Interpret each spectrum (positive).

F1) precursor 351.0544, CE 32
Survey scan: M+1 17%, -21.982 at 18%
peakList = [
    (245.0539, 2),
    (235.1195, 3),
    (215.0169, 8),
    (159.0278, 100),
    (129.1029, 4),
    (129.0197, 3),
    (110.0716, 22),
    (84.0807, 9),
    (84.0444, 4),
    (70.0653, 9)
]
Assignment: Level 4: C11H12N4O8 | [M+Na]+. Retention 78 s.
Assigned peaks: 70.0653 C4H8N+; 84.0807 C5H10N+; 110.0716 C5H8N3+; 159.0278 C5H4N4NaO+

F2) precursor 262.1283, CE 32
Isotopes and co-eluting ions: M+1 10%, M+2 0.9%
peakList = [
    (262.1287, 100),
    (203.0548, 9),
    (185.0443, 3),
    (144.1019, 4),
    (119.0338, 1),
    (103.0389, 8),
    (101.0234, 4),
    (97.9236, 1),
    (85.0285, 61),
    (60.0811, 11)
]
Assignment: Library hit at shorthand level: CAR 4:1;O2 | C11H19NO6 | [M+H]+. The places of the oxygens and of any double bond are not determined. Class: acylcarnitine. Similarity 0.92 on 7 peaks. Retention 78 s.
Assigned peaks: 60.0811 C3H10N+; 85.0285 C4H5O2+; 101.0234 C4H5O3+; 103.0389 C4H7O3+; 144.1019 C7H14NO2+; 185.0443 C8H9O5+ loss of C3H11NO; 203.0548 C8H11O6+ loss of C3H9N; 262.1287 C11H20NO6+ precursor

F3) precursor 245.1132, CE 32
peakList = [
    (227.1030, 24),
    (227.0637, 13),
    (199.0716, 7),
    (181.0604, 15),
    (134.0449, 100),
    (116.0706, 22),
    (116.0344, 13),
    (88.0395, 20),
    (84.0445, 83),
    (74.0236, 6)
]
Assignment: Ion C10H17N2O5+, likely [M+H]+ of C10H16N2O5; structure open. Likely class: Carboxylic acids and derivatives. Retention 79 s.
Structure candidates for C10H16N2O5 [M+H]+, most likely first: 18% Glu-Pro, NC(CCC(=O)O)C(=O)N1CCCC1C(=O)O; 82% none of these
Assigned peaks: 74.0236 C2H4NO2+; 84.0445 C4H6NO+; 88.0395 C3H6NO2+; 116.0344 C4H6NO3+; 116.0706 C5H10NO2+; 134.0449 C4H8NO4+; 181.0604 C8H9N2O3+ loss of C2H8O2; 199.0716 C8H11N2O4+ loss of C2H6O; 227.1030 C10H15N2O4+ loss of H2O

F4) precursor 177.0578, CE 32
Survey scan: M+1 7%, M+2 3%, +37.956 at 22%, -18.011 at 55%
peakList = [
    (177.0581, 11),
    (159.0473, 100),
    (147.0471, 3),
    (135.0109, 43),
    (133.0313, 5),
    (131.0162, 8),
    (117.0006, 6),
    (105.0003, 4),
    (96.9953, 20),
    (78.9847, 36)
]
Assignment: Ion formula probably C7H13O3S+. Retention 81 s.
Assigned peaks: 78.9847 CH3O2S+ loss of C6H10O; 96.9953 CH5O3S+ loss of C6H8; 117.0006 C4H5O2S+ loss of C3H8O; 131.0162 C5H7O2S+ loss of C2H6O; 133.0313 C5H9O2S+ loss of C2H4O; 135.0109 C4H7O3S+ loss of C3H6; 159.0473 C7H11O2S+ loss of H2O; 177.0581 C7H13O3S+ precursor

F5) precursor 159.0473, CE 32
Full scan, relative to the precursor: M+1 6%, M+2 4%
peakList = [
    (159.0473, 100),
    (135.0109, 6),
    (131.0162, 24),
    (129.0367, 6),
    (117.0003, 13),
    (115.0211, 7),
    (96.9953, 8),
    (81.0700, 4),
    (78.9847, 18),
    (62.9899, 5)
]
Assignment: Ion formula probably C7H11O2S+. This ion alone may not settle the call. Retention 81 s.
Assigned peaks: 62.9899 CH3OS+ loss of C6H8O; 78.9847 CH3O2S+ loss of C6H8; 81.0700 C6H9+ loss of CH2O2S; 115.0211 C5H7OS+ loss of C2H4O; 117.0003 C4H5O2S+ loss of C3H6; 129.0367 C6H9OS+ loss of CH2O; 131.0162 C5H7O2S+ loss of C2H4; 159.0473 C7H11O2S+ precursor

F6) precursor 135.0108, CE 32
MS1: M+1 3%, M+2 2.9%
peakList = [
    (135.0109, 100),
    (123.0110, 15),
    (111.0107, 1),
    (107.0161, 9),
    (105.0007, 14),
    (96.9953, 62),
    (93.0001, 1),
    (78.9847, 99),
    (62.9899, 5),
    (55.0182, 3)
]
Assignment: Ion formula probably C4H7O3S+. Retention 81 s.
Assigned peaks: 62.9899 CH3OS+ loss of C3H4O2; 78.9847 CH3O2S+ loss of C3H4O; 96.9953 CH5O3S+ loss of C3H2; 105.0007 C3H5O2S+ loss of CH2O; 107.0161 C3H7O2S+ loss of CO; 135.0109 C4H7O3S+ precursor

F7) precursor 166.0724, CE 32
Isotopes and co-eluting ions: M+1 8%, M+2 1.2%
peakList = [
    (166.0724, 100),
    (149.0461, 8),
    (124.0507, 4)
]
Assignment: Ion C6H8N5O+, likely [M+H]+ of C6H7N5O; structure open. Retention 81 s.
Structure candidates for C6H7N5O [M+H]+, most likely first: 36% 7-MeG, Cn1cnc2nc(N)nc(O)c21; 12% 9-Methylguanine, Cn1cnc2c(O)nc(N)nc21; 52% none of these
Assigned peaks: 124.0507 C5H6N3O+ loss of CH2N2; 149.0461 C6H5N4O+ loss of NH3; 166.0724 C6H8N5O+ precursor

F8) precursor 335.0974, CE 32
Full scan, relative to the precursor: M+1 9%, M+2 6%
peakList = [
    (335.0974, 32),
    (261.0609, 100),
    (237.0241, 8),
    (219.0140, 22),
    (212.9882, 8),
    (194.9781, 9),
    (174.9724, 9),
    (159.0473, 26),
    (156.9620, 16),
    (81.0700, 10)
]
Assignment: The ion is best explained as C13H19O10+. Retention 81 s.
Assigned peaks: 81.0700 C6H9+; 156.9620 CHO9+; 174.9724 CH3O10+; 194.9781 C4H3O9+; 212.9882 C4H5O10+; 219.0140 C7H7O8+; 237.0241 C7H9O9+ loss of C6H10O; 261.0609 C10H13O8+ loss of C3H6O2; 335.0974 C13H19O10+ precursor

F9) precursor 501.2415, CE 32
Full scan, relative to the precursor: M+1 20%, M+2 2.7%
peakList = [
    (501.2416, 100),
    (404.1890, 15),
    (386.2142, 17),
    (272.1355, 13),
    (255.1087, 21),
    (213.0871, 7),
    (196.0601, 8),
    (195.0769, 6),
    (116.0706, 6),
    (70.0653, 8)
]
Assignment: Ion C19H33N8O8+, likely [M+H]+ of C19H32N8O8; structure open. Likely class: Polypeptides. Retention 81 s.
Structure candidates for C19H32N8O8 [M+H]+, most likely first: 21% N=C(N)NCCCC(NC(=O)C(N)CC(=O)O)C(=O)NC(CC(N)=O)C(=O)N1CCCC1C(=O)O (in silico); 79% none of these
Assigned peaks: 70.0653 C4H8N+; 116.0706 C5H10NO2+; 195.0769 C9H11N2O3+; 196.0601 C9H10NO4+; 213.0871 C9H13N2O4+; 255.1087 C10H15N4O4+; 272.1355 C10H18N5O4+; 386.2142 C15H28N7O5+; 404.1890 C14H26N7O7+ loss of C5H7NO; 501.2416 C19H33N8O8+ precursor

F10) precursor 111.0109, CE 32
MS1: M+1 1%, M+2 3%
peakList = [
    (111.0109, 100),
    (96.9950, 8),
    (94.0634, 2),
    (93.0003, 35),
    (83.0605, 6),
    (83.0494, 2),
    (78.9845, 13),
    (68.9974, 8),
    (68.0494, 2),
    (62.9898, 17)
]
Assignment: Ion C2H7O3S+, likely [M+H]+ of C2H6O3S; structure open. Retention 82 s.
Assigned peaks: 62.9898 CH3OS+ loss of CH4O2; 78.9845 CH3O2S+ loss of CH4O; 93.0003 C2H5O2S+ loss of H2O; 96.9950 CH5O3S+ loss of CH2; 111.0109 C2H7O3S+ precursor

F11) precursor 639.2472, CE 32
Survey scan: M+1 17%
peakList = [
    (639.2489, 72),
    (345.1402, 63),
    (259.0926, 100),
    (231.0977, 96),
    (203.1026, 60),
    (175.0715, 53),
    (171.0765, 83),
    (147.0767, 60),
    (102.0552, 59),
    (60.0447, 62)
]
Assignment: Ion C23H39N6O15+, likely [M+H]+ of C23H38N6O15; structure open. Likely class: Polypeptides. Retention 84 s.
Structure candidates for C23H38N6O15 [M+H]+, most likely first: 13% CC(O)C(NC(=O)C(CO)NC(=O)C(CO)NC(=O)C(N)CO)C(=O)NC(CCC(=O)O)C(=O)NC(CCC(=O)O)C(=O)O (in silico); 87% none of these
Assigned peaks: 60.0447 C2H6NO+; 102.0552 C4H8NO2+; 147.0767 C5H11N2O3+; 171.0765 C7H11N2O3+; 175.0715 C6H11N2O4+; 203.1026 C8H15N2O4+; 231.0977 C9H15N2O5+; 259.0926 C10H15N2O6+; 639.2489 C23H39N6O15+ precursor

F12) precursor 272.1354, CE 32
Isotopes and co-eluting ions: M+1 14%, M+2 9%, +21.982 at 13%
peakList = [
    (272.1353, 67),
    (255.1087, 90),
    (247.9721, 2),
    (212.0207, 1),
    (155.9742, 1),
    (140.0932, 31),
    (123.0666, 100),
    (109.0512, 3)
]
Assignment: Ion formula C10H18N5O4+; adduct and structure open. Likely class: Purine nucleosides. Retention 84 s.
Assigned peaks: 123.0666 C5H7N4+; 140.0932 C5H10N5+; 255.1087 C10H15N4O4+ loss of NH3; 272.1353 C10H18N5O4+ precursor

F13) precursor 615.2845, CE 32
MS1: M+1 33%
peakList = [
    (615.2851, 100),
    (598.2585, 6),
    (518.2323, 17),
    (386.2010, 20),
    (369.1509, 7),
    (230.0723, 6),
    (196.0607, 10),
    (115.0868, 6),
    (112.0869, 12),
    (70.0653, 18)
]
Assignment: Ion C23H39N10O10+, likely [M+H]+ of C23H38N10O10; structure open. Likely class: Polypeptides. Retention 85 s.
Structure candidates for C23H38N10O10 [M+H]+, most likely first: 14% NCC(=O)NC(CCCN=C(N)N)C(=O)NCC(=O)NC(CC(=O)O)C(=O)NC(CC(N)=O)C(=O)N1CCCC1C(=O)O; 13% N=C(N)NCCCC(NC(=O)C(N)CC(N)=O)C(=O)NC(CC(=O)O)C(=O)NC(CC(N)=O)C(=O)N1CCCC1C(=O)O (in silico); 73% none of these
Assigned peaks: 70.0653 C4H8N+; 112.0869 C5H10N3+; 115.0868 C5H11N2O+; 196.0607 C9H10NO4+; 518.2323 C18H32N9O9+ loss of C5H7NO; 598.2585 C23H36N9O10+ loss of NH3; 615.2851 C23H39N10O10+ precursor

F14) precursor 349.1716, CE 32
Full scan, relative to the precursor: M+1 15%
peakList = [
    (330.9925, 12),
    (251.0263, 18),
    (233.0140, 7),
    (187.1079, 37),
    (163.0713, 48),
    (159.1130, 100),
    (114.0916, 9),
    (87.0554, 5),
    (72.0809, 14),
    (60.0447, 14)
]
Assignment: Ion C13H25N4O7+, likely [M+H]+ of C13H24N4O7; structure open. Likely class: Polypeptides. Retention 86 s.
Structure candidates for C13H24N4O7 [M+H]+, most likely first: 20% CC(C)C(NC(=O)C(N)CO)C(=O)NC(CO)C(=O)NCC(=O)O (in silico); 80% none of these
Assigned peaks: 60.0447 C2H6NO+; 72.0809 C4H10N+; 87.0554 C3H7N2O+; 114.0916 C6H12NO+; 159.1130 C7H15N2O2+; 163.0713 C5H11N2O4+; 187.1079 C8H15N2O3+

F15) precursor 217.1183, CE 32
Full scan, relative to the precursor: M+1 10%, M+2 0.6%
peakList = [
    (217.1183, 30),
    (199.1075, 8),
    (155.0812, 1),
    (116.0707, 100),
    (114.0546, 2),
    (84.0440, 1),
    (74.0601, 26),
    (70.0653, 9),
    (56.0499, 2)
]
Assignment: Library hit: H-thr-pro-oh; C9H16N2O4; [M+H]+; CC(O)C(N)C(=O)N1CCCC1C(=O)O. Class: Organic acids and derivatives / Carboxylic acids and derivatives. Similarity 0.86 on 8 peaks. Retention 86 s.
Assigned peaks: 56.0499 C3H6N+; 70.0653 C4H8N+ pyrrolinium (proline/pyrrolidine immonium); 74.0601 C3H8NO+; 84.0440 C4H6NO+; 114.0546 C5H8NO2+ (*N1CCCC1C(=O)O); 116.0707 C5H10NO2+ (*N1CCCC1C(=O)O); 155.0812 C7H11N2O2+ loss of C2H6O2; 199.1075 C9H15N2O3+ loss of H2O; 217.1183 C9H17N2O4+ precursor

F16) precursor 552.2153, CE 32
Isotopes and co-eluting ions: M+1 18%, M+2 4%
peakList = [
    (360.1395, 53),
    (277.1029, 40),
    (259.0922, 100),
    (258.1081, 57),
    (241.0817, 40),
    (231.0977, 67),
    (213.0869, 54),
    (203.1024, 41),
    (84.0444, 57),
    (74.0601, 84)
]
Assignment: Ion C20H34N5O13+, likely [M+H]+ of C20H33N5O13; structure open. Likely class: Polypeptides. Retention 87 s.
Structure candidates for C20H33N5O13 [M+H]+, most likely first: 10% CC(O)C(NC(=O)C(CO)NC(=O)C(N)CO)C(=O)NC(CCC(=O)O)C(=O)NC(CCC(=O)O)C(=O)O (in silico); 90% none of these
Assigned peaks: 74.0601 C3H8NO+; 84.0444 C4H6NO+; 203.1024 C8H15N2O4+; 213.0869 C9H13N2O4+; 231.0977 C9H15N2O5+; 241.0817 C10H13N2O5+; 258.1081 C10H16N3O5+; 259.0922 C10H15N2O6+; 277.1029 C10H17N2O7+; 360.1395 C14H22N3O8+

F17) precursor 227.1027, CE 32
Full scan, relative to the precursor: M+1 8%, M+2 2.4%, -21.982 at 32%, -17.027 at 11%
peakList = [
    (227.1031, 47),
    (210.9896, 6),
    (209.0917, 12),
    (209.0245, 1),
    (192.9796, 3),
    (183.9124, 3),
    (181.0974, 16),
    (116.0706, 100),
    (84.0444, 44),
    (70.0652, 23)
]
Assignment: [M+H]+, C10H14N2O4, C1CCC(C(=O)O)N1C(=O)C1CCC(=O)N1, PyroGlu-Pro [level 2]. Compound class: Organic acids and derivatives > Carboxylic acids and derivatives. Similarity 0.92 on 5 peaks. Retention 88 s.
Assigned peaks: 70.0652 C4H8N+ pyrrolinium (proline/pyrrolidine immonium); 84.0444 C4H6NO+ (*C1CCC(=O)N1); 116.0706 C5H10NO2+; 181.0974 C9H13N2O2+ loss of CH2O2; 209.0917 C10H13N2O3+ loss of H2O; 227.1031 C10H15N2O4+ precursor

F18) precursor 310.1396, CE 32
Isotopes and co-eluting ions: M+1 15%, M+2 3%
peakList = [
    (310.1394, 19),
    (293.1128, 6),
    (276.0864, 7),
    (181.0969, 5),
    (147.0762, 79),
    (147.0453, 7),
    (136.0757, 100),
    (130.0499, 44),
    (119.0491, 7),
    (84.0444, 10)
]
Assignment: Ion formula C14H20N3O5+; adduct and structure open. Likely class: Carboxylic acids and derivatives. Retention 88 s.
Assigned peaks: 84.0444 C4H6NO+; 119.0491 C8H7O+; 130.0499 C5H8NO3+; 136.0757 C8H10NO+; 147.0762 C5H11N2O3+; 181.0969 C9H13N2O2+; 293.1128 C14H17N2O5+ loss of NH3; 310.1394 C14H20N3O5+ precursor

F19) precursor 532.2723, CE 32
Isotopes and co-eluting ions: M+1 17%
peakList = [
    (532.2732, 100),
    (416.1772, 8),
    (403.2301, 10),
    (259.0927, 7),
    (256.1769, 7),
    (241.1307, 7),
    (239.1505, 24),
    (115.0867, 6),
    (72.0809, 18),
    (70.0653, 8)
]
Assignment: Ion C21H38N7O9+, likely [M+H]+ of C21H37N7O9; structure open. Likely class: Polypeptides. Retention 89 s.
Structure candidates for C21H37N7O9 [M+H]+, most likely first: 13% CC(C)C(N)C(=O)NC(CCCNC(=N)N)C(=O)NC(CCC(=O)O)C(=O)NC(CCC(=O)O)C(=O)O (in silico); 87% none of these
Assigned peaks: 70.0653 C4H8N+; 72.0809 C4H10N+; 115.0867 C5H11N2O+; 239.1505 C11H19N4O2+; 256.1769 C11H22N5O2+; 259.0927 C10H15N2O6+; 403.2301 C16H31N6O6+; 416.1772 C16H26N5O8+; 532.2732 C21H38N7O9+ precursor

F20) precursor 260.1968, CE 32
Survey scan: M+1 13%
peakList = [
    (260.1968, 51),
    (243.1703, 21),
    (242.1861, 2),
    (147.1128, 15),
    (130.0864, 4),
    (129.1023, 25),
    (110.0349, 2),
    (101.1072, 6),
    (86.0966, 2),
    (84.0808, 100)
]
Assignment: Level 2: H-Lys-Leu-OH | C12H25N3O3 | [M+H]+ | C(CCN)CC(N)C(=O)NC(CC(C)C)C(=O)O Could also be Lysyl-Isoleucine (CCC(C)C(NC(=O)C(N)CCCCN)C(=O)O). Compound class: Organic acids and derivatives / Carboxylic acids and derivatives. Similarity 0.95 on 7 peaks. Retention 89 s.
Assigned peaks: 84.0808 C5H10N+; 86.0966 C5H12N+; 101.1072 C5H13N2+; 129.1023 C6H13N2O+; 130.0864 C6H12NO2+; 147.1128 C6H15N2O2+; 242.1861 C12H24N3O2+ loss of H2O; 243.1703 C12H23N2O3+ loss of NH3; 260.1968 C12H26N3O3+ precursor

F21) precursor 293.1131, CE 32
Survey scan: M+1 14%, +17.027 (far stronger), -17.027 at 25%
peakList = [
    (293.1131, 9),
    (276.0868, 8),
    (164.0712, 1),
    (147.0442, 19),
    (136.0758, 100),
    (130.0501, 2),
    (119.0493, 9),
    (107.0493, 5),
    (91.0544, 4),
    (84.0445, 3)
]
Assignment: Level 3: related to the [M+H]+ ion of tyrosyl-proline, NC(Cc1ccc(O)cc1)C(=O)N1CCCC1C(=O)O, with +O -H2 (+13.9793 Da). 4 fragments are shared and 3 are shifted. Formula C14H16N2O5, [M+H]+. Treat the relationship as a lead only. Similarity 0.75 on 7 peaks. Retention 89 s.
Assigned peaks: 84.0445 C4H6NO+; 91.0544 C7H7+; 119.0493 C8H7O+; 130.0501 C5H8NO3+; 136.0758 C8H10NO+; 147.0442 C9H7O2+; 276.0868 C14H14NO5+ loss of NH3; 293.1131 C14H17N2O5+ precursor

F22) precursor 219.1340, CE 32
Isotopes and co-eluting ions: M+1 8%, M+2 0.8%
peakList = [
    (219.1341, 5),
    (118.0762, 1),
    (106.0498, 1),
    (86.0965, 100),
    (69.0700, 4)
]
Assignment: Ion formula C9H19N2O4+; adduct and structure open. Likely class: Carboxylic acids and derivatives. Retention 89 s.
Assigned peaks: 86.0965 C5H12N+; 219.1341 C9H19N2O4+ precursor

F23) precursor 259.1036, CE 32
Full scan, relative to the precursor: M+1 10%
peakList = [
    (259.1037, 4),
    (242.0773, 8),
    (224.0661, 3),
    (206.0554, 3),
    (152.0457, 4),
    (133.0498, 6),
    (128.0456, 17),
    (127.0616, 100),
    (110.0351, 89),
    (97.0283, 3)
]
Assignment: Acadesine, C9H14N4O5, [M+H]+, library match (level 2). SMILES N=C(O)c1ncn(C2OC(CO)C(O)C2O)c1N. Class: Imidazole ribonucleosides and ribonucleotides. Retention 89 s.
Assigned peaks: 97.0283 C5H5O2+; 110.0351 C4H4N3O+; 127.0616 C4H7N4O+ (*n1cnc(C(=N)O)c1N); 128.0456 C4H6N3O2+; 133.0498 C5H9O4+ (*C1OC(CO)C(O)C1O); 152.0457 C6H6N3O2+; 206.0554 C9H8N3O3+ loss of 2 H2O + NH3; 224.0661 C9H10N3O4+ loss of H2O + NH3; 242.0773 C9H12N3O5+ loss of NH3; 259.1037 C9H15N4O5+ precursor

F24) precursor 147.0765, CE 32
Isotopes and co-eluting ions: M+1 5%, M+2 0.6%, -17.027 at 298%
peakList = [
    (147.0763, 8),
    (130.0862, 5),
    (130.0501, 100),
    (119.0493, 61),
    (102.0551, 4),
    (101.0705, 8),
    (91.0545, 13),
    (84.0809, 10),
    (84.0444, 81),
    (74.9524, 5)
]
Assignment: Glutamine, NC(=O)CCC(N)C(=O)O; C5H10N2O3, [M+H]+. No standard was run. Likely class: Carboxylic acids and derivatives. Retention 89 s.
Structure candidates for C5H10N2O3 [M+H]+, most likely first: 93% Glutamine, NC(=O)CCC(N)C(=O)O; 7% none of these
Assigned peaks: 84.0444 C4H6NO+ loss of CH5NO2; 101.0705 C4H9N2O+ loss of CH2O2; 102.0551 C4H8NO2+ loss of CH3NO; 130.0501 C5H8NO3+ loss of NH3; 147.0763 C5H11N2O3+ precursor

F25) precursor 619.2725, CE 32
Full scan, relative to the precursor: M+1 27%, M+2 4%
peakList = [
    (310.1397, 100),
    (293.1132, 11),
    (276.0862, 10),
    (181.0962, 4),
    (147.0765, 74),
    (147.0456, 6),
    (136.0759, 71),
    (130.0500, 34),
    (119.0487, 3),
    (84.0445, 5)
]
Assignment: Ion formula C28H39N6O10+; adduct and structure open. Likely class: Carboxylic acids and derivatives. Retention 89 s.
Assigned peaks: 84.0445 C4H6NO+; 130.0500 C5H8NO3+; 136.0759 C8H10NO+; 147.0765 C5H11N2O3+; 276.0862 C14H14NO5+; 293.1132 C14H17N2O5+; 310.1397 C14H20N3O5+

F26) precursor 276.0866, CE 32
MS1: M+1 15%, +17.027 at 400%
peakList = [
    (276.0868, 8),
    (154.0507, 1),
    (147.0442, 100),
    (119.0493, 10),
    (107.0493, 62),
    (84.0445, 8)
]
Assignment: Ion formula C14H14NO5+; adduct and structure open. Retention 90 s.
Structure candidates for C14H15NO6 [M+H-H2O]+, most likely first: 11% O=C(O)CCC(NC(=O)C=Cc1ccc(O)cc1)C(=O)O; 3% O=C(O)C1CCC(=O)N1C(Cc1ccc(O)cc1)C(=O)O (in silico); 86% none of these
Assigned peaks: 84.0445 C4H6NO+; 107.0493 C7H7O+; 119.0493 C8H7O+; 147.0442 C9H7O2+; 276.0868 C14H14NO5+ precursor

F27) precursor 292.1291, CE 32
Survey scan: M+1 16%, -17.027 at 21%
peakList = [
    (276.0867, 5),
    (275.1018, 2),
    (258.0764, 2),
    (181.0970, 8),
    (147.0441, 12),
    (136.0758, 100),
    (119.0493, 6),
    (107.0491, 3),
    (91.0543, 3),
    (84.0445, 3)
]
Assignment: Ion formula C14H18N3O4+; adduct and structure open. Likely class: Carboxylic acids and derivatives. Retention 90 s.
Structure candidates, most likely first: 15% NC(Cc1ccc(O)cc1)C(=O)NC1CCC(=O)NC1=O as [M+H]+; 13% tyrosylglutamine, NC(=O)CCC(NC(=O)C(N)Cc1ccc(O)cc1)C(=O)O as [M+H-H2O]+; 72% none of these
Assigned peaks: 119.0493 C8H7O+; 136.0758 C8H10NO+; 147.0441 C9H7O2+; 181.0970 C9H13N2O2+

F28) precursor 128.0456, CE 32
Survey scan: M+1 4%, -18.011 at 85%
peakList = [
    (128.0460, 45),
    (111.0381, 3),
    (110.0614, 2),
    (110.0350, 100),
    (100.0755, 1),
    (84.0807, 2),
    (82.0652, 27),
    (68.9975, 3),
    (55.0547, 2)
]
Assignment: Ion C4H6N3O2+, likely [M+H]+ of C4H5N3O2; structure open. Likely class: Azoles. Retention 90 s.
Structure candidates for C4H5N3O2 [M+H]+, most likely first: 6% 4-amino-1H-imidazole-5-carboxylic acid, Nc1nc[nH]c1C(=O)O; 4% 5-amino-1H-pyrazole-4-carboxylic acid, Nc1[nH]ncc1C(=O)O; 90% none of these
Assigned peaks: 110.0350 C4H4N3O+ loss of H2O; 128.0460 C4H6N3O2+ precursor

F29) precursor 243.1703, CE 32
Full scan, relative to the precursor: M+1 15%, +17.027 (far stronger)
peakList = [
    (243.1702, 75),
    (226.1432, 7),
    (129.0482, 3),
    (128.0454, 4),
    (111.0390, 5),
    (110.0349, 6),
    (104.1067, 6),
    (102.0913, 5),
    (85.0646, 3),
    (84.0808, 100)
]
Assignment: Ion formula C12H23N2O3+; adduct and structure open. Likely class: Carboxylic acids and derivatives. Retention 90 s.
Assigned peaks: 84.0808 C5H10N+; 102.0913 C5H12NO+; 104.1067 C5H14NO+; 226.1432 C12H20NO3+ loss of NH3; 243.1702 C12H23N2O3+ precursor

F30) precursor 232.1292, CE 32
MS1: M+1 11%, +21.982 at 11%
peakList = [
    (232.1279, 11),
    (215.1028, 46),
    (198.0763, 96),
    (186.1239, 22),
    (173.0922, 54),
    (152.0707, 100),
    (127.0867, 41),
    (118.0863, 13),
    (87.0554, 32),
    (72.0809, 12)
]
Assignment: Ion C9H18N3O4+, likely [M+H]+ of C9H17N3O4; structure open. Likely class: Carboxylic acids and derivatives. Retention 90 s.
Structure candidates for C9H17N3O4 [M+H]+, most likely first: 32% Asn-Val, CC(C)C(NC(=O)C(N)CC(N)=O)C(=O)O; 68% none of these
Assigned peaks: 72.0809 C4H10N+; 87.0554 C3H7N2O+; 118.0863 C5H12NO2+; 127.0867 C6H11N2O+; 152.0707 C8H10NO2+ loss of CH8N2O2; 173.0922 C7H13N2O3+ loss of C2H5NO; 186.1239 C8H16N3O2+ loss of CH2O2; 215.1028 C9H15N2O4+ loss of NH3; 232.1279 C9H18N3O4+ precursor

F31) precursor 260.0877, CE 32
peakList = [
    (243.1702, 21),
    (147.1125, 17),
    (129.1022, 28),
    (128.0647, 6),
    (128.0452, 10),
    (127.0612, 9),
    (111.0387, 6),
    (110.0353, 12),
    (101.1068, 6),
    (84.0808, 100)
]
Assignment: Ion C9H14N3O6+, likely [M+H]+ of C9H13N3O6; structure open. Retention 91 s.
Structure candidates for C9H13N3O6 [M+H]+, most likely first: 32% Nc1c(C(=O)O)ncn1C1OC(CO)C(O)C1O; 68% none of these
Assigned peaks: 84.0808 C5H10N+; 110.0353 C4H4N3O+; 128.0452 C4H6N3O2+; 129.1022 C6H13N2O+

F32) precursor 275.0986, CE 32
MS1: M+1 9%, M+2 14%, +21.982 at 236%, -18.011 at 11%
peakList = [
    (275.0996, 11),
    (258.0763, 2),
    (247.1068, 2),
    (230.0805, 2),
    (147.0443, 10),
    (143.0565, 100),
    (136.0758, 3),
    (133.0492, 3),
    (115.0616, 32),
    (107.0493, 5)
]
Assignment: Ion C9H15N4O6+, likely [M+H]+ of C9H14N4O6; structure open. Retention 92 s.
Assigned peaks: 107.0493 C7H7O+; 143.0565 C4H7N4O2+; 275.0996 C9H15N4O6+ precursor

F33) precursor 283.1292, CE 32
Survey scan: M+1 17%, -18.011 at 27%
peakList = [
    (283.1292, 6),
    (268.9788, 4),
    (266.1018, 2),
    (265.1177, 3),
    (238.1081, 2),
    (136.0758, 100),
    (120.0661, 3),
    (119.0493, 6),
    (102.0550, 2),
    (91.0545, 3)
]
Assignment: Ion C13H19N2O5+, likely [M+H]+ of C13H18N2O5; structure open. Likely class: Carboxylic acids and derivatives. Retention 92 s.
Structure candidates for C13H18N2O5 [M+H]+, most likely first: 48% tyrosylthreonine, CC(O)C(NC(=O)C(N)Cc1ccc(O)cc1)C(=O)O; 52% none of these
Assigned peaks: 119.0493 C8H7O+; 136.0758 C8H10NO+; 283.1292 C13H19N2O5+ precursor

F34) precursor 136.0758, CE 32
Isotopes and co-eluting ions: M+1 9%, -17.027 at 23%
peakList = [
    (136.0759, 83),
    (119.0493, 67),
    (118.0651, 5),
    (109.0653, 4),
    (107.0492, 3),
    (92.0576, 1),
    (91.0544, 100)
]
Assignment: Ion formula C8H10NO+; adduct and structure open. Possibly formed in the source. Retention 93 s.
Assigned peaks: 91.0544 C7H7+ loss of CH3NO; 118.0651 C8H8N+ loss of H2O; 119.0493 C8H7O+ loss of NH3; 136.0759 C8H10NO+ precursor

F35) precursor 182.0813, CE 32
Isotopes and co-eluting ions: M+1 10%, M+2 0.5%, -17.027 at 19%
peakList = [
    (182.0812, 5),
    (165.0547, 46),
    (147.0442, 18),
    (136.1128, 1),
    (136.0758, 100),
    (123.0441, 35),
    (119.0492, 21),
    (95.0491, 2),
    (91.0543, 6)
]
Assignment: Level 2: Tyrosine | C9H11NO3 | [M+H]+ | NC(Cc1ccc(O)cc1)C(=O)O. Class: Organic acids and derivatives > Carboxylic acids and derivatives. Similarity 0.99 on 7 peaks. Retention 93 s.
Assigned peaks: 91.0543 C7H7+ loss of C2H5NO3; 95.0491 C6H7O+ loss of C3H5NO2; 119.0492 C8H7O+ loss of CH5NO2; 123.0441 C7H7O2+ loss of C2H5NO; 136.0758 C8H10NO+ loss of CH2O2; 147.0442 C9H7O2+ loss of H2O + NH3; 165.0547 C9H9O3+ loss of NH3; 182.0812 C9H12NO3+ precursor

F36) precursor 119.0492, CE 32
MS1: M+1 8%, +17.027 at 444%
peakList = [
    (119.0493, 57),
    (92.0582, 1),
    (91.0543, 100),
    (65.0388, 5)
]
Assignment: Ion formula C8H7O+; adduct and structure open. Possibly formed in the source. Retention 93 s.
Assigned peaks: 65.0388 C5H5+ loss of C3H2O; 91.0543 C7H7+ loss of CO; 119.0493 C8H7O+ precursor

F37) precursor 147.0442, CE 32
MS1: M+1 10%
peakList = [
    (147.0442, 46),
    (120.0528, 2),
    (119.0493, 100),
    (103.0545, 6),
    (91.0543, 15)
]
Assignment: Ion formula C9H7O2+; adduct and structure open. Possibly formed in the source. Retention 93 s.
Assigned peaks: 91.0543 C7H7+ loss of C2O2; 103.0545 C8H7+ loss of CO2; 119.0493 C8H7O+ loss of CO; 147.0442 C9H7O2+ precursor

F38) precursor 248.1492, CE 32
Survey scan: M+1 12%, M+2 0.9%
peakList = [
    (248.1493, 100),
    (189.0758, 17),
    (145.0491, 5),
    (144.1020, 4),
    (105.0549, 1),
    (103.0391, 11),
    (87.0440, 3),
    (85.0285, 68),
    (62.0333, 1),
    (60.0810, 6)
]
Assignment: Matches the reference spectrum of CAR 4:0;O: C11H21NO5, ion [M+H]+. Only the carbons, unsaturation and extra oxygens of the chain are known. Compound class: acylcarnitine. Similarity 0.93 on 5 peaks. Retention 93 s.
Assigned peaks: 60.0810 C3H10N+; 85.0285 C4H5O2+; 103.0391 C4H7O3+; 144.1020 C7H14NO2+; 189.0758 C8H13O5+ loss of C3H9N; 248.1493 C11H22NO5+ precursor

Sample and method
Acquired on: Thermo Q Exactive HF-X Orbitrap
Study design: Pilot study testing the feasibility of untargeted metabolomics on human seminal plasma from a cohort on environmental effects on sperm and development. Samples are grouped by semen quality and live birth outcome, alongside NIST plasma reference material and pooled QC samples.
Run type: pooled QC
Sample: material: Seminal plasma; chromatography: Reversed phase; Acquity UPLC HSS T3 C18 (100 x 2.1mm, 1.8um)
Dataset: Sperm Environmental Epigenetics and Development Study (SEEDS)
